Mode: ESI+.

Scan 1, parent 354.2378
72.0813,14 <C4H10N+>
113.1075,5 <C6H13N2+>
114.0914,45 <C6H12NO+>
131.1178,100 <C6H15N2O+>
137.0594,9 <C8H9O2+>
250.1432,14 <C14H20NO3+>
267.1696,11 <C14H23N2O3+>
309.1803,45 <C16H25N2O4+>
Interpretation: Ion C18H32N3O4+, likely [M+NH4]+ of C18H28N2O4; structure open. Confidence 0.71. tR 477 s.

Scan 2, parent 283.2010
57.0706,8 <C4H9+>
69.0704,6 <C5H9+>
71.0860,8 <C5H11+>
82.0656,100 <C5H8N+>
83.0860,7 <C6H11+>
84.0812,100 <C5H10N+>
85.1015,5 <C6H13+>
95.0860,5 <C7H11+>
97.1015,6 <C7H13+>
98.0602,6 <C5H8NO+>
121.1013,4 <C9H13+>
130.0862,37 <C6H12NO2+>
135.1169,5 <C10H15+>
144.0805,9 <C10H10N+>
149.1318,5 <C11H17+>
154.1222,12 <C9H16NO+>
156.1384,8 <C9H18NO+>
168.1378,6 <C10H18NO+>
202.1583,5 <C14H20N+>
219.1852,40 <C14H23N2+>
237.1957,91 <C14H25N2O+>
283.2006,43 <C15H27N2O3+ precursor>
Interpretation: Composition C15H27N2O3+; not identified further. Class: Carboxylic acids and derivatives. Confidence 0.96. tR 478 s.

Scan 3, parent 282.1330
86.0604,92 <C4H8NO+>
87.0444,10 <C4H7O2+>
104.0708,50 <C4H10NO2+>
137.0595,100 <C8H9O2+>
179.0700,89 <C10H11O3+>
180.0729,2
282.1367,3 <C14H20NO5+ precursor>
Interpretation: Composition C14H20NO5+; not identified further. Confidence 1.00. tR 479 s.

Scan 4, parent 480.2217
93.0337,12 <C6H5O+>
106.0413,2
121.0647,7 <C8H9O+>
125.0596,6 <C7H9O2+>
149.0594,33 <C9H9O2+>
151.0750,2
153.0907,16 <C9H13O2+>
163.0386,2
167.0699,3
177.0543,46 <C10H9O3+>
181.0855,41 <C10H13O3+>
191.0698,3
209.0804,100 <C11H13O4+>
210.0871,3
Interpretation: Ion C24H34NO9+, likely [M+NH4]+ of C24H30O9; structure open. Confidence 0.97. tR 481 s.

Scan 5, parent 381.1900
81.0703,9 <C6H9+>
93.0702,6 <C7H9+>
95.0857,10 <C7H11+>
105.0700,8 <C8H9+>
109.1012,18 <C8H13+>
119.0855,28 <C9H11+>
137.0958,13 <C9H13O+>
225.1633,18 <C17H21+>
227.1790,22 <C17H23+>
243.1737,31 <C17H23O+>
245.1895,28 <C17H25O+>
253.1581,15 <C18H21O+>
261.1844,15 <C17H25O2+>
271.1686,78 <C18H23O2+>
289.1792,74 <C18H25O3+>
299.1635,33 <C19H23O3+>
305.1740,9 <C18H25O4+>
317.1741,100 <C19H25O4+>
335.1840,9
345.1687,14 <C20H25O5+>
363.1793,8 <C20H27O6+>
381.1861,17
Interpretation: Composition C20H29O7+; not identified further. Confidence 1.00. tR 481 s.

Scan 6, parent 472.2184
70.0657,100 <C4H8N+>
72.0812,6 <C4H10N+>
115.0868,2
143.0812,14 <C6H11N2O2+>
153.1020,12 <C8H13N2O+>
159.0918,3
171.0762,33 <C7H11N2O3+>
181.0969,8 <C9H13N2O2+>
188.0704,5 <C11H10NO2+>
205.0968,13 <C11H13N2O2+>
206.1179,4 <C12H16NO2+>
231.1131,3
236.1269,4
256.1435,8 <C15H18N3O+>
259.0959,5 <C15H15O4+>
268.1296,3
288.1234,3
302.1494,59 <C16H20N3O3+>
385.1863,6 <C20H25N4O4+>
Interpretation: Ion C23H30N5O6+, likely [M+H]+ of C23H29N5O6; structure open. Confidence 0.94. tR 482 s.

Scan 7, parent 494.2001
54.9118,4
70.0656,4
72.0812,6 <C4H10N+>
86.0969,3
181.0586,3
195.0739,6 <C7H12N2NaO3+>
278.1105,52 <C11H17N3NaO4+>
308.1211,45 <C12H19N3NaO5+>
381.1528,51 <C18H22N4NaO4+>
406.1269,7
464.1898,100 <C22H27N5NaO5+>
465.1945,4
494.1998,95 <C23H29N5NaO6+ precursor>
Interpretation: Ion C23H29N5NaO6+, likely [M+Na]+ of C23H29N5O6; structure open. Another ion of the same compound would help confirm this. Confidence 0.91. tR 482 s.

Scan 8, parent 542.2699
86.0968,63 <C5H12N+>
166.0859,18 <C9H12NO2+>
169.1335,14 <C9H17N2O+>
184.0603,16 <C8H10NO4+>
187.1439,50 <C9H19N2O2+>
200.0913,16 <C9H14NO4+>
211.1440,17 <C11H19N2O2+>
218.1021,23 <C9H16NO5+>
221.1280,28 <C12H17N2O2+>
231.1122,12 <C13H15N2O2+>
249.1224,15 <C13H17N2O3+>
251.1385,29 <C13H19N2O3+>
261.1231,19 <C14H17N2O3+>
265.1542,100 <C14H21N2O3+>
269.1489,21 <C13H21N2O4+>
279.1340,34 <C14H19N2O4+>
279.1700,70 <C15H23N2O3+>
293.1490,32 <C15H21N2O4+>
295.1649,85 <C15H23N2O4+>
297.1441,13 <C14H21N2O5+>
313.1751,51 <C15H25N2O5+>
331.1854,26 <C15H27N2O6+>
Interpretation: Ion C25H40N3O10+, likely [M+H]+ of C25H39N3O10; structure open. Class: Carboxylic acids and derivatives. Confidence 0.93. tR 483 s.
Ranked candidates for C25H39N3O10 [M+H]+: CC(C)CC(NC(=O)C(NCC(=O)C(O)C(O)C(O)CO)C(C)O)C(=O)NC(Cc1ccccc1)C(=O)O (in silico) (0.18) | CCC(C)C(NC(=O)C(NCC(=O)C(O)C(O)C(O)CO)C(C)O)C(=O)NC(Cc1ccccc1)C(=O)O (in silico) (0.03) | not listed (0.79)

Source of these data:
Source: Mus musculus
Treatment: high-fat diet
Dataset: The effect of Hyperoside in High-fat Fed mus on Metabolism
Keywords: hyperin, intestinal flora, transcriptomics, metabolomics
